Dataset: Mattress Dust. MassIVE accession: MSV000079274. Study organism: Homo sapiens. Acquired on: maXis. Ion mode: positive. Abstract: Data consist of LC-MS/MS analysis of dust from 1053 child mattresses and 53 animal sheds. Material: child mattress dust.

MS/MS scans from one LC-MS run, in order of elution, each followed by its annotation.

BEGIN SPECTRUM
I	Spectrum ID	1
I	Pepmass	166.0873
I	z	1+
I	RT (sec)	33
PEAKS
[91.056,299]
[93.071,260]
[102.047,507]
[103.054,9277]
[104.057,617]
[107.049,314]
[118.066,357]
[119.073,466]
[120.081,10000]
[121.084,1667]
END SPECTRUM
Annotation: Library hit: Phenylalanine; C9H11NO2; [M+H]+; NC(Cc1ccccc1)C(=O)O.
Fragment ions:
- 91.056 C7H7+ benzyl/tropylium
- 93.071 C7H9+
- 103.054 C8H7+
- 107.049 C7H7O+
- 118.066 C8H8N+
- 120.081 C8H10N+ phenylalanine immonium

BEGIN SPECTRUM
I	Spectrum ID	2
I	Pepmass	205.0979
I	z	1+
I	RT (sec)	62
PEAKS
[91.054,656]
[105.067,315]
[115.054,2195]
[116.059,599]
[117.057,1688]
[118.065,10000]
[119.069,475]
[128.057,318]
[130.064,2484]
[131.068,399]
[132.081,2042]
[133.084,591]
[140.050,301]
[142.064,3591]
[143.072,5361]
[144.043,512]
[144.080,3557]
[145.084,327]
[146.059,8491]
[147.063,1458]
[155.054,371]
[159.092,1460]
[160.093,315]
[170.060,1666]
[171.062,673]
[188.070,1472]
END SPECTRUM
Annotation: Putatively Tryptophan (C11H12N2O2, [M+H]+): NC(Cc1c[nH]c2ccccc12)C(=O)O.
Fragment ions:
- 91.054 C7H7+
- 115.054 C9H7+
- 118.065 C8H8N+
- 130.064 C9H8N+ indolylmethyl (quinolinium)
- 132.081 C9H10N+
- 142.064 C10H8N+
- 144.080 C10H10N+
- 146.059 C9H8NO+
- 159.092 C10H11N2+ tryptophan immonium
- 170.060 C11H8NO+
- 188.070 C11H10NO2+

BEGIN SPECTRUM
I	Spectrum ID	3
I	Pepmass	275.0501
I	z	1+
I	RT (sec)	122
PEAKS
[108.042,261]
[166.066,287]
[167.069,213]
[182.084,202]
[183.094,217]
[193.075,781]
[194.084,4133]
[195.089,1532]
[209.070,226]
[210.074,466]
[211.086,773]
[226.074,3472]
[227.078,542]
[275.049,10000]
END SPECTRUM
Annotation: Putatively Ensulizole (C13H10N2O3S, [M+H]+): O=S(=O)(O)c1ccc2[nH]c(-c3ccccc3)nc2c1. Compound class: Benzimidazoles.
Fragment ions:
- 193.075 C13H9N2+
- 211.086 C13H11N2O+
- 275.049 precursor

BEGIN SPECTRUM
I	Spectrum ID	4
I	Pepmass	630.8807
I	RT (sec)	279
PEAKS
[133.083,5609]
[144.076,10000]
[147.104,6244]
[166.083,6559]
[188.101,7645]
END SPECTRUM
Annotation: Not annotated.

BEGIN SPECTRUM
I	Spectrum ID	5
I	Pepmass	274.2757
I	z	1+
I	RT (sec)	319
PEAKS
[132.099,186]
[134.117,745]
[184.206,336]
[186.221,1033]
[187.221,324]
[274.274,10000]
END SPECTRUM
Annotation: Ion C16H36NO2+, likely [M]+ of C16H36NO2; structure open. Estimated probability 0.98.
Fragment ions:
- 134.117 C6H16NO2+
- 184.206 C12H26N+
- 186.221 C12H28N+
- 274.274 precursor
Structure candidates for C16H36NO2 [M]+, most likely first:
- decyl-[2-(2-hydroxyethoxy)ethyl]-dimethylazanium, CCCCCCCCCC[N+](C)(C)CCOCCO 19%
- decyl-(2-hydroxy-3-methoxypropyl)-dimethylazanium, CCCCCCCCCC[N+](C)(C)CC(O)COC 14%
- CCCCCCCCCC[N+](C)(C)CCC(O)CO (in silico) 4%
- not listed 63%

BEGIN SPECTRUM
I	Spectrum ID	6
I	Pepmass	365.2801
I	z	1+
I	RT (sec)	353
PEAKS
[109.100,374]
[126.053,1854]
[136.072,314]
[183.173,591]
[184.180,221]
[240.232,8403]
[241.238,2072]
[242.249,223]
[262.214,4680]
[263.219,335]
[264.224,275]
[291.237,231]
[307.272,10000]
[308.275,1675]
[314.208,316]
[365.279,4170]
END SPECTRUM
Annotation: Lauramidopropyl betaine, CCCCCCCCCCCC(=O)NCCC[N+](C)(C)CC(=O)[O-] or a close isomer (C19H38N2O3, [M+Na]+). Class: Carboxylic acids and derivatives. Estimated probability 0.97.
Fragment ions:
- 126.053 C4H9NNaO2+
- 183.173 C12H23O+
- 240.232 C15H30NO+
- 365.279 precursor
Structure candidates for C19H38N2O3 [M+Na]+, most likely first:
- Lauramidopropyl betaine, CCCCCCCCCCCC(=O)NCCC[N+](C)(C)CC(=O)[O-] 97%
- not listed 3%

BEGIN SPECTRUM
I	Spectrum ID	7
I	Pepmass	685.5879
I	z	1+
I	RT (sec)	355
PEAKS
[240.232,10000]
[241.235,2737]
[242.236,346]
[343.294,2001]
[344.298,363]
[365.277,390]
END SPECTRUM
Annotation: Composition C38H77N4O6+; not identified further. Estimated probability 0.97.
Fragment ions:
- 240.232 C15H30NO+
- 343.294 C19H39N2O3+
Structure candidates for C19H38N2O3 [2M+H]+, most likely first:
- Lauramidopropyl betaine, CCCCCCCCCCCC(=O)NCCC[N+](C)(C)CC(=O)[O-] 30%
- not listed 70%

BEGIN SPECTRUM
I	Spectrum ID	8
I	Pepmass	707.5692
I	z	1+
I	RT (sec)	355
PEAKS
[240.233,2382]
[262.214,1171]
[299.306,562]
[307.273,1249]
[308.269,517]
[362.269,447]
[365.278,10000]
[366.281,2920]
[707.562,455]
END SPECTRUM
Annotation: Composition C38H76N4NaO6+; not identified further. Class: Carboxylic acids and derivatives. Estimated probability 0.98.
Fragment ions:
- 240.233 C15H30NO+
- 299.306 C18H39N2O+
- 707.562 precursor

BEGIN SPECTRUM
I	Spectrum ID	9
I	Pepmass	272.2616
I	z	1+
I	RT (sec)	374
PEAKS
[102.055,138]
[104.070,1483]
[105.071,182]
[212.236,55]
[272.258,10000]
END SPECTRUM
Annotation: Composition C16H34NO2+; not identified further. Estimated probability 1.00.
Fragment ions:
- 102.055 C4H8NO2+
- 104.070 C4H10NO2+
- 272.258 precursor
Structure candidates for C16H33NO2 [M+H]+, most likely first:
- 2-(Dodecyldimethylammonio)acetate, CCCCCCCCCCCC[N+](C)(C)CC(=O)[O-] 30%
- not listed 70%

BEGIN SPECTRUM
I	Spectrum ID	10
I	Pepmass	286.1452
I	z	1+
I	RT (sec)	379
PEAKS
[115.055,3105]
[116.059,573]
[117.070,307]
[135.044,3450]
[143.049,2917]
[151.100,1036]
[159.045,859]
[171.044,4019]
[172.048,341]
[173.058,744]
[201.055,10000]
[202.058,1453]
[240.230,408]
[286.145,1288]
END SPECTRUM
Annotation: Neutral formula C17H19NO3 ([M+H]+); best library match Piperine, SMILES C1CCN(C(=O)C=CC=Cc2ccc3c(c2)OCO3)CC1. (Alkaloids and derivatives).
Fragment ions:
- 115.055 C9H7+
- 117.070 C9H9+
- 135.044 C8H7O2+
- 143.049 C10H7O+
- 159.045 C10H7O2+
- 171.044 C11H7O2+
- 173.058 C11H9O2+
- 201.055 C12H9O3+
- 286.145 precursor

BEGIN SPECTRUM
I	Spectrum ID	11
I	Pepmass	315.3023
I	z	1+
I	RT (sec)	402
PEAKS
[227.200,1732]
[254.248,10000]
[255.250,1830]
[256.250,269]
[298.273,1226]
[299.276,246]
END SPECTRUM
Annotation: Ion C18H39N2O2+, likely [M+H]+ of C18H38N2O2; structure open. Estimated probability 0.98.
Fragment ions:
- 227.200 C14H27O2+
- 254.248 C16H32NO+
- 298.273 C18H36NO2+
Structure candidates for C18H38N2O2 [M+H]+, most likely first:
- N-[2-(2-hydroxyethylamino)ethyl]tetradecanamide, CCCCCCCCCCCCCC(=O)NCCNCCO 30%
- N-(2-aminoethyl)-N-(2-hydroxyethyl)tetradecanamide, CCCCCCCCCCCCCC(=O)N(CCN)CCO 7%
- not listed 63%

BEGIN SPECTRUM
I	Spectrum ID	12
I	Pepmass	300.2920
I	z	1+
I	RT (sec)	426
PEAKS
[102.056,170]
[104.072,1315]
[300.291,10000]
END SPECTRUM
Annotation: Composition C18H38NO2+; not identified further. Class: Carboxylic acids and derivatives. Estimated probability 1.00.
Fragment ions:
- 102.056 C4H8NO2+
- 104.072 C4H10NO2+
- 300.291 precursor
Structure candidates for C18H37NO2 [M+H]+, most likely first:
- 2-[dimethyl(tetradecyl)azaniumyl]acetate, CCCCCCCCCCCCCC[N+](C)(C)CC(=O)[O-] 30%
- not listed 70%

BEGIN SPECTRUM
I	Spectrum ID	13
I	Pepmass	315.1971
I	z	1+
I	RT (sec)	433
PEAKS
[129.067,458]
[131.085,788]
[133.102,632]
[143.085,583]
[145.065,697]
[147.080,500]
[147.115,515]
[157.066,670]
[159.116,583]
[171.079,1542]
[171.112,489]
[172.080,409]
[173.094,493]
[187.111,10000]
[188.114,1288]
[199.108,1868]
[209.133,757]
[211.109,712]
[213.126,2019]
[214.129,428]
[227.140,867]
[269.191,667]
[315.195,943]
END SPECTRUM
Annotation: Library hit: 1,4a-dimethyl-9-oxo-7-propan-2-yl-3,4,10,10a-tetrahydro-2H-phenanthrene-1-carboxylic acid; C20H26O3; [M+H]+; CC(C)c1ccc2c(c1)C(=O)CC1C(C)(C(=O)O)CCCC21C.
Fragment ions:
- 131.085 C10H11+
- 133.102 C10H13+
- 143.085 C11H11+
- 145.065 C10H9O+
- 147.080 C10H11O+
- 147.115 C11H15+
- 157.066 C11H9O+
- 159.116 C12H15+
- 171.079 C12H11O+
- 173.094 C12H13O+
- 187.111 C13H15O+
- 209.133 C16H17+
- 213.126 C15H17O+
- 269.191 C19H25O+
- 315.195 precursor

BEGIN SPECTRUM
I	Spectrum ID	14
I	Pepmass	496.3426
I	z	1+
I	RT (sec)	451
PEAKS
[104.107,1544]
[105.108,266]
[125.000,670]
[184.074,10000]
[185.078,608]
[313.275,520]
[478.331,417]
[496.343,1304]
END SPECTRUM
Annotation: Composition C24H51NO7P+; not identified further. Class: Glycerophospholipids. Estimated probability 0.99.
Fragment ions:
- 104.107 C5H14NO+
- 125.000 C2H6O4P+
- 313.275 C19H37O3+
- 478.331 C24H49NO6P+
- 496.343 precursor

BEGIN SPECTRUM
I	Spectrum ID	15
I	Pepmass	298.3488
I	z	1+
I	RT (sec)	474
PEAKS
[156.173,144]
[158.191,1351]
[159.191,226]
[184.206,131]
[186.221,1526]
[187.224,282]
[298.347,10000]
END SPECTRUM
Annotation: Composition C20H44N+; not identified further. Class: Organonitrogen compounds. Estimated probability 1.00.
Fragment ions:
- 156.173 C10H22N+
- 158.191 C10H24N+
- 184.206 C12H26N+
- 186.221 C12H28N+
- 298.347 precursor

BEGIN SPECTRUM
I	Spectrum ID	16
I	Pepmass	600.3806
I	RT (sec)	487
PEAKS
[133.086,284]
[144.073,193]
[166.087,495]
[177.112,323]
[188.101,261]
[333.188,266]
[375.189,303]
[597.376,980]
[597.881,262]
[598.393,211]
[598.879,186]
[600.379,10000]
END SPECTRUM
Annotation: Unknown.

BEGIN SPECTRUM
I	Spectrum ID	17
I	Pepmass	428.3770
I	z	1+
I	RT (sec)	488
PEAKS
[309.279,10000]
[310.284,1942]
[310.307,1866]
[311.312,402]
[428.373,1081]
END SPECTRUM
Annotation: Composition C25H50NO4+; not identified further. Estimated probability 0.99.
Fragment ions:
- 309.279 C20H37O2+
- 310.307 C20H40NO+
- 428.373 precursor
Structure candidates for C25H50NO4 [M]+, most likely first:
- CCCCCCCCC=CCCCCCCCC(=O)OCC[N+](C)(CCO)CCO 19%
- not listed 81%

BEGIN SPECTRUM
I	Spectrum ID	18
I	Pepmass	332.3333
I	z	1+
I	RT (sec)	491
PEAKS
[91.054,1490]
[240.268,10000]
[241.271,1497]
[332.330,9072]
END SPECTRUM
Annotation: Benzyl-dimethyl-tetradecylammonium, CCCCCCCCCCCCCC[N+](C)(C)Cc1ccccc1 or a close isomer (C23H42N, [M]+). Estimated probability 0.97.
Fragment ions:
- 91.054 C7H7+
- 240.268 C16H34N+
- 332.330 precursor
Structure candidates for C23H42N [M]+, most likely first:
- Benzyl-dimethyl-tetradecylammonium, CCCCCCCCCCCCCC[N+](C)(C)Cc1ccccc1 97%
- not listed 3%
